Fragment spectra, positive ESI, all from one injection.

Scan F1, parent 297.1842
[297.184,999] [precursor]  [283.164,38]  [282.161,151] [C19H22O2+•]  [252.183,60]  [251.179,239] [C19H23+]  [237.162,71]  [236.156,160] [C18H20+•]  [223.148,16]  [210.136,14]  [209.133,75] [C16H17+]  [196.121,31]  [195.117,142] [C15H15+]  [183.117,26] [C14H15+]  [181.101,27] [C14H13+]  [171.117,19]  [169.101,35] [C13H13+]  [157.101,42] [C12H13+]  [146.105,71]  [145.101,525] [C11H13+]  [143.086,18]  [133.101,22] [C10H13+]  [131.086,53] [C10H11+]  [121.101,13]  [119.086,35] [C9H11+]  [107.086,33] [C8H11+]  [95.085,31] [C7H11+]  [93.070,54] [C7H9+]  [81.070,16]
Call: The ion is C20H25O2+. Class: Prenol lipids. Retention 239 s.

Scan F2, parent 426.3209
[374.277,129]  [373.274,403] [C24H37O3+]  [356.267,312]  [355.263,999] [C24H35O2+]  [338.256,87]  [337.252,261] [C24H33O+]  [319.242,66]  [303.170,63]  [259.181,54]  [213.164,63] [C16H21+]  [207.138,44] [C13H19O2+]  [199.148,51] [C15H19+]  [195.138,45] [C12H19O2+]  [175.148,47] [C13H19+]  [173.133,77] [C13H17+]  [161.133,111] [C12H17+]  [159.117,190] [C12H15+]  [149.133,46] [C11H17+]  [147.117,95] [C11H15+]  [145.101,69] [C11H13+]  [136.112,124]  [135.117,73] [C10H15+]  [133.101,54] [C10H13+]  [121.101,64] [C9H13+]  [109.101,57] [C8H13+]  [107.086,56] [C8H11+]  [95.086,62] [C7H11+]  [81.070,66] [C6H9+]
Call: cholic acid, CC(CCC(=O)O)C1CCC2C3C(O)CC4CC(O)CCC4(C)C3CC(O)C12C or a close isomer (C24H40O5, [M+NH4]+). Class: Steroids and steroid derivatives. Retention 240 s.
Possible structures for C24H40O5 [M+NH4]+ (probability): 0.44 cholic acid, CC(CCC(=O)O)C1CCC2C3C(O)CC4CC(O)CCC4(C)C3CC(O)C12C; 0.10 Muricholic acid, CC(CCC(=O)O)C1CCC2C3C(O)C(O)C4CC(O)CCC4(C)C3CCC12C; 0.07 CC(CCC(=O)O)C1C(O)CC2C3C(O)CC4CCCCC4(C)C3CC(O)C21C; 0.05 CC(CCC(=O)O)C1CC(O)C2C3CCC4CC(O)CCC4(C)C3C(O)CC12C; 0.04 1,3,12-Trihydroxycholan-24-oic acid, CC(CCC(=O)O)C1CCC2C3CCC4CC(O)CC(O)C4(C)C3CC(O)C12C; 0.30 other

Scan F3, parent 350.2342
[333.206,55] [C20H29O4+]  [316.198,124]  [315.195,488] [C20H27O3+]  [305.210,98] [C19H29O3+]  [298.188,269]  [297.184,999] [C20H25O2+]  [287.200,88] [C19H27O2+]  [285.184,33]  [270.193,74]  [269.190,288] [C19H25O+]  [259.206,33]  [252.183,34]  [251.179,160] [C19H23+]  [227.087,40]  [211.148,69]  [195.118,52]  [157.101,50] [C12H13+]  [145.102,44] [C11H13+]  [133.102,31]  [126.092,82]  [125.084,85]  [124.076,204]  [121.101,37]  [109.103,45]  [107.086,34]  [95.086,52] [C7H11+]  [81.070,38]  [59.050,30]
Call: The ion is C20H32NO4+. Retention 240 s.

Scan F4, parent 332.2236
[316.198,133]  [315.195,548] [C20H27O3+]  [298.188,261]  [297.184,999] [C20H25O2+]  [287.200,71] [C19H27O2+]  [279.231,119]  [270.193,102]  [269.190,421] [C19H25O+]  [252.182,48]  [251.179,208] [C19H23+]  [227.179,37]  [211.148,112] [C16H19+]  [203.107,33]  [195.117,63]  [159.117,34]  [157.101,51] [C12H13+]  [147.117,36]  [145.101,32]  [133.101,32]  [123.117,49] [C9H15+]  [121.101,36]  [109.101,52] [C8H13+]  [107.086,36]  [95.086,106] [C7H11+]  [81.070,110] [C6H9+]  [67.055,58] [C5H7+]  [60.045,54]  [59.050,50] [C3H7O+]
Call: Ion C20H30NO3+, likely [M+NH4]+ of C20H26O3; structure open. Retention 240 s.

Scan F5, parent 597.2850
[483.298,27]  [482.294,94] [C23H48NO5S2+]  [466.285,72] [C22H44NO7S+]  [465.287,344]  [464.284,999]  [382.204,23]  [340.272,40]  [339.268,144] [C24H35O+]  [321.257,63]  [302.141,29]  [288.126,32]  [243.211,22]  [229.159,23]  [215.180,98] [C16H23+]  [208.064,117] [C7H14NO4S+]  [201.164,138] [C15H21+]  [189.164,44] [C14H21+]  [177.128,23]  [175.148,69] [C13H19+]  [161.132,60] [C12H17+]  [149.133,49] [C11H17+]  [147.117,43] [C11H15+]  [135.117,41] [C10H15+]  [133.101,25]  [126.022,324] [C2H8NO3S+]  [121.101,29]  [107.086,26]  [95.086,24]
Call: Taurochenodeoxycholic acid 3-sulfate, CC(CCC(=O)NCCS(=O)(=O)O)C1CCC2C3C(O)CC4CC(OS(=O)(=O)O)CCC4(C)C3CCC12C or a close isomer (C26H45NO9S2, [M+NH4]+). Class: Steroids and steroid derivatives. Retention 241 s.
Possible structures for C26H45NO9S2 [M+NH4]+ (probability): 0.38 Taurochenodeoxycholic acid 3-sulfate, CC(CCC(=O)NCCS(=O)(=O)O)C1CCC2C3C(O)CC4CC(OS(=O)(=O)O)CCC4(C)C3CCC12C; 0.12 Taurochenodeoxycholic acid 7-sulfate, CC(CCC(=O)NCCS(=O)(=O)O)C1CCC2C3C(OS(=O)(=O)O)CC4CC(O)CCC4(C)C3CCC12C; 0.09 taurodeoxycholic acid 3-sulfate, CC(CCC(=O)NCCS(=O)(=O)O)C1CCC2C3CCC4CC(OS(=O)(=O)O)CCC4(C)C3CC(O)C12C; 0.41 other

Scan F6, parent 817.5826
[374.277,142]  [373.274,491] [C24H37O3+]  [356.266,276]  [355.263,999] [C24H35O2+]  [338.255,52]  [337.252,201] [C24H33O+]  [319.241,58] [C24H31+]  [213.164,57] [C16H21+]  [207.138,44] [C13H19O2+]  [199.148,53] [C15H19+]  [195.138,42] [C12H19O2+]  [193.123,50] [C12H17O2+]  [185.133,40]  [175.148,47] [C13H19+]  [173.133,78] [C13H17+]  [161.132,126] [C12H17+]  [159.117,211] [C12H15+]  [149.133,49] [C11H17+]  [147.117,95] [C11H15+]  [145.101,55] [C11H13+]  [135.117,61] [C10H15+]  [133.101,47] [C10H13+]  [121.101,45] [C9H13+]  [109.101,64] [C8H13+]  [105.070,39]  [101.060,40]  [95.085,48] [C7H11+]  [81.070,55] [C6H9+]
Call: The ion is C48H81O10+. Class: Steroids and steroid derivatives. Retention 241 s.
Possible structures for C24H40O5 [2M+H]+ (probability): 0.30 Muricholic acid, CC(CCC(=O)O)C1CCC2C3C(O)C(O)C4CC(O)CCC4(C)C3CCC12C; 0.70 other

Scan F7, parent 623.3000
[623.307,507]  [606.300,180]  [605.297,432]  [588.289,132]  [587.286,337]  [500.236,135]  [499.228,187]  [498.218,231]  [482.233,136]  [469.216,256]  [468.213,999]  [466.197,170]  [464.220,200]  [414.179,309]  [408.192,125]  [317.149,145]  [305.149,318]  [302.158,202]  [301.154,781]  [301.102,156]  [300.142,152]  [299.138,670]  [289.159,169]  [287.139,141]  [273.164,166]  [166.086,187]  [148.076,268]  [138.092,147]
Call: Unassigned. Retention 242 s.

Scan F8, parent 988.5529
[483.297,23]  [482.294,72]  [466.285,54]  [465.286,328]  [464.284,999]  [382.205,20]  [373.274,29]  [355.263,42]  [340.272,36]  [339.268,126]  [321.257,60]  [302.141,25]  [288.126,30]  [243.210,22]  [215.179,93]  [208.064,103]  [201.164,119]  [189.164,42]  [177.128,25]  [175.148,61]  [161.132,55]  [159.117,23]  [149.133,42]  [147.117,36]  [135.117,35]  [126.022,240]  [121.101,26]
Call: Unknown. Retention 242 s.

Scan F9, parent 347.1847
[347.184,106] [precursor]  [331.189,116]  [330.177,224]  [329.244,150]  [329.174,855] [C20H25O4+]  [303.194,89] [C19H27O3+]  [302.183,257]  [301.179,999] [C19H25O3+]  [285.184,219] [C19H25O2+]  [283.169,169] [C19H23O2+]  [273.184,57] [C18H25O2+]  [256.178,206]  [255.210,97]  [255.174,959] [C18H23O+]  [201.092,72] [C13H13O2+]  [199.112,60] [C14H15O+]  [193.123,79] [C12H17O2+]  [179.070,91] [C10H11O3+]  [173.096,108] [C12H13O+]  [161.132,90] [C12H17+]  [161.060,183] [C10H9O2+]  [147.117,68] [C11H15+]  [135.117,56] [C10H15+]  [134.068,70]  [133.065,565] [C9H9O+]  [109.101,90] [C8H13+]  [95.086,65] [C7H11+]  [81.070,101] [C6H9+]
Call: The ion is C20H27O5+. Retention 243 s.

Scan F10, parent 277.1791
[277.179,999] [precursor]  [233.132,97]  [232.178,115]  [231.174,555] [C16H23O+]  [214.167,47]  [213.164,197] [C16H21+]  [173.133,97] [C13H17+]  [167.107,59] [C10H15O2+]  [165.091,485] [C10H13O2+]  [157.101,39] [C12H13+]  [149.096,66] [C10H13O+]  [139.112,108] [C9H15O+]  [135.117,39] [C10H15+]  [123.117,41] [C9H15+]  [123.081,420] [C8H11O+]  [121.101,284] [C9H13+]  [121.065,45] [C8H9O+]  [117.070,62] [C9H9+]  [111.081,75] [C7H11O+]  [109.101,55] [C8H13+]  [109.065,238] [C7H9O+]  [107.086,43] [C8H11+]  [105.070,78] [C8H9+]  [97.065,98] [C6H9O+]  [95.086,82] [C7H11+]  [91.054,86] [C7H7+]  [81.070,63] [C6H9+]  [67.055,38] [C5H7+]
Call: The ion is C17H25O3+. Retention 243 s.

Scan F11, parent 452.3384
[452.341,287] [precursor]  [407.290,308]  [389.270,590] [C24H37O4+]  [372.270,327]  [371.259,999] [C24H35O3+]  [355.263,434] [C24H35O2+]  [353.247,555] [C24H33O2+]  [261.163,330]  [259.148,318]  [213.168,303]  [187.151,324]  [182.118,405] [C10H16NO2+]  [175.151,290]  [166.089,324]  [161.135,337]  [159.117,375] [C12H15+]  [147.117,412] [C11H15+]  [145.102,371] [C11H13+]  [133.103,511]  [126.024,290]  [121.101,488] [C9H13+]  [119.086,385] [C9H11+]  [109.102,535] [C8H13+]  [107.086,450] [C8H11+]  [105.071,324] [C8H9+]  [95.086,601] [C7H11+]  [93.070,401] [C7H9+]  [81.070,662] [C6H9+]
Call: The ion is C26H46NO5+. Retention 246 s.

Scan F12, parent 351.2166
[335.237,277]  [306.214,251]  [305.210,999] [C19H29O3+]  [287.200,258] [C19H27O2+]  [271.168,75] [C18H23O2+]  [259.205,199] [C18H27O+]  [241.195,121] [C18H25+]  [231.210,85] [C17H27+]  [229.195,173] [C17H25+]  [227.143,77]  [211.148,83]  [197.133,76]  [159.117,122] [C12H15+]  [157.101,93] [C12H13+]  [153.091,115] [C9H13O2+]  [149.133,225] [C11H17+]  [147.117,104] [C11H15+]  [145.101,95] [C11H13+]  [135.117,227] [C10H15+]  [126.092,123]  [125.096,237] [C8H13O+]  [124.076,181]  [121.101,156] [C9H13+]  [109.101,94] [C8H13+]  [107.086,138] [C8H11+]  [95.085,160] [C7H11+]  [93.070,75] [C7H9+]  [81.070,104] [C6H9+]
Call: Ion C20H31O5+, likely [M+H]+ of C20H30O5; structure open. Retention 246 s.

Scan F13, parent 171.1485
[171.149,999] [precursor]  [154.088,20]  [150.015,66]  [148.979,58]  [145.103,46]  [143.087,44]  [131.087,49]  [126.093,37]  [126.056,27]  [122.021,18]  [112.077,18]  [109.102,27]  [97.102,39] [C7H13+]  [93.070,18]  [90.075,18]  [89.071,836] [C3H9N2O+]  [86.096,59] [C5H12N+]  [83.086,153] [C6H11+]  [83.050,17]  [81.071,27]  [72.045,480] [C3H6NO+]  [69.071,41] [C5H9+]  [67.055,19]  [60.045,32]  [55.055,72] [C4H7+]
Call: Ion C9H19N2O+, likely [M+H]+ of C9H18N2O; structure open. Retention 247 s.
Possible structures for C9H18N2O [M+H]+ (probability): 0.18 3-Cyclohexyl-1,1-dimethylurea, CN(C)C(=O)NC1CCCCC1; 0.82 other

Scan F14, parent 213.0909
[213.091,999] [precursor]  [195.081,45] [C14H11O+]  [177.070,35]  [167.085,94] [C13H11+]  [143.086,26]  [136.048,102]  [135.044,959] [C8H7O2+]  [129.070,24]  [121.029,59] [C7H5O2+]  [109.028,29]  [108.052,34]  [107.049,350] [C7H7O+]  [103.054,70] [C8H7+]  [91.054,103] [C7H7+]  [88.076,28]
Call: The ion is C14H13O2+. Class: Stilbenes. Retention 248 s.

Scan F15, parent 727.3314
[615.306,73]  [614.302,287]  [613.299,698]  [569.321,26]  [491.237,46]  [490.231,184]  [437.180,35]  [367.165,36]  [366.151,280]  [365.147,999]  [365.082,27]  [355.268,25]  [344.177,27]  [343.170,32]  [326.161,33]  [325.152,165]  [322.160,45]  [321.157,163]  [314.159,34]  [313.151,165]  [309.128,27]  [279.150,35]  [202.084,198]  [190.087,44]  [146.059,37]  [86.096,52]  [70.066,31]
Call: No annotation. Retention 252 s.

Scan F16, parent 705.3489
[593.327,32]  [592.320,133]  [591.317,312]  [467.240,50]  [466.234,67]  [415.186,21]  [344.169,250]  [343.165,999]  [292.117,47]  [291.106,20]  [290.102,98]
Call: Unassigned. Retention 252 s.

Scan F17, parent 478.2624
[478.262,497] [precursor]  [460.251,160] [C26H38NO4S+]  [354.250,179]  [353.247,633] [C24H33O2+]  [342.173,101]  [336.239,131]  [335.236,485] [C24H31O+]  [317.225,129] [C24H29+]  [217.158,262]  [211.148,117] [C16H19+]  [208.064,198] [C7H14NO4S+]  [199.148,148] [C15H19+]  [177.127,142] [C12H17O+]  [175.148,105] [C13H19+]  [175.112,150] [C12H15O+]  [173.132,101] [C13H17+]  [171.117,97] [C13H15+]  [163.111,99] [C11H15O+]  [161.096,129] [C11H13O+]  [159.117,149] [C12H15+]  [157.101,136] [C12H13+]  [147.117,105] [C11H15+]  [133.101,100] [C10H13+]  [126.022,999] [C2H8NO3S+]  [121.101,90] [C9H13+]  [107.085,97] [C8H11+]  [97.065,142]  [93.070,91] [C7H9+]
Call: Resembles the [M+H-2H2O]+ spectrum of taurohyocholic acid (CC(CCC(=O)NCCS(=O)(=O)O)C1CCC2C3C(O)C(O)C4CC(O)CCC4(C)C3CCC12C, m/z 480.2778); the precursor differs by -H2. That gives C26H40NO5S+. The formula is firmer than the structure. Retention 253 s.

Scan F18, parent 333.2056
[333.205,808] [precursor]  [317.218,240]  [315.194,573] [C20H27O3+]  [297.189,247]  [289.215,492] [C19H29O2+]  [287.200,999] [C19H27O2+]  [271.205,509] [C19H27O+]  [269.190,888] [C19H25O+]  [251.180,209] [C19H23+]  [243.211,326] [C18H27+]  [241.199,330]  [193.123,212] [C12H17O2+]  [185.135,225]  [163.112,246] [C11H15O+]  [159.117,341] [C12H15+]  [147.117,305] [C11H15+]  [145.101,401] [C11H13+]  [135.119,296]  [133.101,416] [C10H13+]  [121.101,460] [C9H13+]  [119.086,296] [C9H11+]  [109.101,334] [C8H13+]  [107.087,376] [C8H11+]  [105.071,218] [C8H9+]  [95.087,383] [C7H11+]  [93.070,234] [C7H9+]  [91.054,259] [C7H7+]  [81.070,345] [C6H9+]
Call: Ion C20H29O4+, likely [M+H]+ of C20H28O4; structure open. Retention 254 s.

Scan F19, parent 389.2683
[389.268,217] [precursor]  [373.273,217]  [371.258,492] [C24H35O3+]  [355.263,819]  [354.251,297]  [353.247,999] [C24H33O2+]  [343.263,213] [C23H35O2+]  [337.251,226]  [336.240,215]  [335.236,646] [C24H31O+]  [189.127,258] [C13H17O+]  [177.127,218] [C12H17O+]  [161.132,321] [C12H17+]  [159.117,587] [C12H15+]  [157.101,200] [C12H13+]  [149.023,258] [C8H5O3+]  [147.117,476] [C11H15+]  [145.101,337] [C11H13+]  [135.117,358] [C10H15+]  [133.101,294] [C10H13+]  [121.101,293] [C9H13+]  [119.085,239] [C9H11+]  [109.101,258] [C8H13+]  [107.085,319] [C8H11+]  [105.070,266] [C8H9+]  [95.085,377] [C7H11+]  [93.070,212] [C7H9+]  [81.070,344] [C6H9+]
Call: The ion is C24H37O4+. Class: Steroids and steroid derivatives. Retention 255 s.

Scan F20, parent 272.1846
[256.162,132]  [255.215,47]  [255.158,563] [C14H23O4+]  [223.119,37]  [214.104,49]  [196.141,176]  [195.138,999] [C12H19O2+]  [193.159,49] [C13H21O+]  [173.135,29]  [167.145,35]  [159.117,45] [C12H15+]  [151.149,55] [C11H19+]  [149.134,42]  [147.119,37]  [145.101,46] [C11H13+]  [139.076,58] [C8H11O2+]  [137.098,34]  [123.118,36]  [119.087,30]  [113.965,36]  [109.101,92] [C8H13+]  [107.087,38]  [105.071,34]  [95.085,79] [C7H11+]  [83.086,40]  [81.070,59] [C6H9+]  [60.045,68]  [57.070,57] [C4H9+]
Call: Ion C14H26NO4+, likely [M+NH4]+ of C14H22O4; structure open. Retention 255 s.
Possible structures for C14H22O4 [M+NH4]+ (probability): 0.16 CCC1(C(C)C)OC(=O)C(=C(C)OC(C)=O)C1C; 0.06 CC(C)(C)CC(C)(C)C1=CC(=O)OC1CC(=O)O; 0.05 CCC1(CC)OC(=O)C(=C(C)OC(C)=O)C1(C)C; 0.73 other

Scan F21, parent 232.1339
[232.134,535] [precursor]  [216.141,101]  [215.146,69]  [215.128,76]  [214.124,542] [C14H16NO+]  [204.139,318] [C13H18NO+]  [192.140,68]  [188.110,220]  [187.114,72]  [187.097,69]  [186.094,289]  [176.108,76] [C11H14NO+]  [174.129,94] [C12H16N+]  [173.134,75]  [173.098,74]  [145.102,71] [C11H13+]  [143.086,67] [C11H11+]  [137.084,999] [C8H11NO+•]  [121.102,75] [C9H13+]  [119.087,90] [C9H11+]  [109.053,94]  [105.071,194] [C8H9+]  [95.086,68] [C7H11+]  [91.055,94] [C7H7+]  [88.022,185]  [86.097,157] [C5H12N+]  [81.070,82] [C6H9+]  [72.082,204] [C4H10N+]
Call: Ion C14H18NO2+, likely [M+H]+ of C14H17NO2; structure open. Retention 257 s.

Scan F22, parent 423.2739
[423.274,119] [precursor]  [406.267,323]  [405.263,999] [C24H37O5+]  [389.268,68]  [387.253,70] [C24H35O4+]  [371.257,76]  [369.242,95] [C24H33O3+]  [353.247,80]  [351.231,166] [C24H31O2+]  [342.251,85]  [341.247,289] [C23H33O2+]  [323.236,139] [C23H31O+]  [305.225,66] [C23H29+]  [199.148,81] [C15H19+]  [159.117,105] [C12H15+]  [147.117,123] [C11H15+]  [145.101,142] [C11H13+]  [135.117,104] [C10H15+]  [133.101,93] [C10H13+]  [131.086,69] [C10H11+]  [121.101,88] [C9H13+]  [119.085,65] [C9H11+]  [109.101,80] [C8H13+]  [107.085,115] [C8H11+]  [105.070,92] [C8H9+]  [95.085,219] [C7H11+]  [93.070,191] [C7H9+]  [81.070,116] [C6H9+]
Call: Ion C24H39O6+, likely [M+H]+ of C24H38O6; structure open. Retention 258 s.

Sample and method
Organism: Mus musculus
Mass spectrometer: Q-Exactive
Preparation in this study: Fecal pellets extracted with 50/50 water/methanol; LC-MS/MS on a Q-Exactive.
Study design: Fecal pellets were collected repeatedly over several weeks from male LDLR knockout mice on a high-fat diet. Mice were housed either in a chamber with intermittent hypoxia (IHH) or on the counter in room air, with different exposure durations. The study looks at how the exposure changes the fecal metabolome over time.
Sample: cage: 8; treatment: room air control; genotype: LDLR knockout; dose: 6 weeks; latitude and longitude as deposited: 32.84 N, 117.26 W; medium: high-fat diet; time: collection 11; material: feces; extract: 50/50 water/methanol; setting: On counter
Dataset: Mouse Fecal Metabolites
MassIVE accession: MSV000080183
